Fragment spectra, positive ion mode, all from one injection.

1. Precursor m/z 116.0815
	98.0712   79 C4H8N3+
	98.0962   4
	116.0816   100 C4H10N3O+ (precursor)
Annotation: C4H10N3O+; most likely C4H9N3O as [M+H]+. No structure assigned. Estimated probability 0.96. RT = 20 s

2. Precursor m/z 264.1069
	84.0445   3
	100.0392   18 C4H6NO2+
	150.0549   3
	168.0655   27 C8H10NO3+
	186.0760   12 C8H12NO4+
	204.0866   100 C8H14NO5+
	210.0760   9 C10H12NO4+
	222.0972   16 C8H16NO6+
	228.0865   12 C10H14NO5+
	246.0971   25 C10H16NO6+
	264.1067   24 C10H18NO7+ (precursor)
Annotation: The ion is C10H18NO7+. Estimated probability 0.98. RT = 22 s

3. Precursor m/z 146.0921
	84.0444   2
	84.0808   8
	86.0601   65 C4H8NO+
	86.0964   2
	87.0441   57 C4H7O2+
	87.0554   7 C3H7N2O+
	87.0635   13
	100.0393   2
	100.0757   8
	100.1120   10
	104.0705   25 C4H10NO2+
	111.0440   3
	111.0553   5 C5H7N2O+
	114.0550   3
	114.0661   4 C4H8N3O+
	128.0705   11
	128.0816   16 C5H10N3O+
	128.1069   12
	129.0658   15 C5H9N2O2+
	129.0855   4
	129.1019   5
	146.0922   100 C5H12N3O2+ (precursor)
Annotation: C5H12N3O2+; most likely C5H11N3O2 as [M+H]+. No structure assigned. Estimated probability 0.99. RT = 23 s.
Structure candidates for C5H11N3O2 [M+H]+, most likely first: 4-guanidinobutanoic acid, NC(N)=NCCCC(=O)O 0.50; 4-(hydrazinylmethylideneamino)butanoic acid, NN=CNCCCC(=O)O 0.08; other 0.42

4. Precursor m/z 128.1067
	82.0653   24 C5H8N+
	83.0493   8 C5H7O+
	83.0603   8
	84.0446   5 C4H6NO+
	84.0809   19 C5H10N+
	85.0649   5 C5H9O+
	86.0601   58 C4H8NO+
	86.9559   5
	86.9927   5
	96.0443   6
	98.0713   5
	100.0243   17
	100.0757   47 C5H10NO+
	100.0861   10
	105.0032   16
	110.0600   39
	110.0713   15
	110.0964   6 C7H12N+
	111.0553   8
	113.9637   5
	118.0348   7
	128.1070   100 C7H14NO+ (precursor)
Annotation: The ion is C7H14NO+. Estimated probability 1.00. RT = 23 s

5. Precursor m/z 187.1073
	76.0395   7 C2H6NO2+
	84.0445   35 C4H6NO+
	84.0809   9 C5H10N+
	86.0601   11 C4H8NO+
	86.0965   4 C5H12N+
	98.0600   4 C5H8NO+
	100.0756   8 C5H10NO+
	115.0866   4 C5H11N2O+
	116.0706   42 C5H10NO2+
	127.0582   4
	127.0865   13 C6H11N2O+
	128.0704   11 C6H10NO2+
	128.0815   8
	141.0652   5 C6H9N2O2+
	141.1019   5 C7H13N2O+
	142.0867   7 C7H12NO2+
	145.0693   4
	169.0592   6
	169.0959   7
	170.0811   7 C8H12NO3+
	170.1172   5
	187.1075   100 C8H15N2O3+ (precursor)
Annotation: C8H15N2O3+; most likely C8H14N2O3 as [M+H]+. No structure assigned. Estimated probability 0.76. RT = 23 s

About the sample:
Source: Homo sapiens
Mass spectrometer: Q Exactive
Preparation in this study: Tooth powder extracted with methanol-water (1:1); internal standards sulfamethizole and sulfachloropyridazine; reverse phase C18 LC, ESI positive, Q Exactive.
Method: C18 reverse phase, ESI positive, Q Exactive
Material: tooth powder
Clinical group: no disease reported
Extract: methanol-water (1:1)
Data set: phase2 1000 teeth
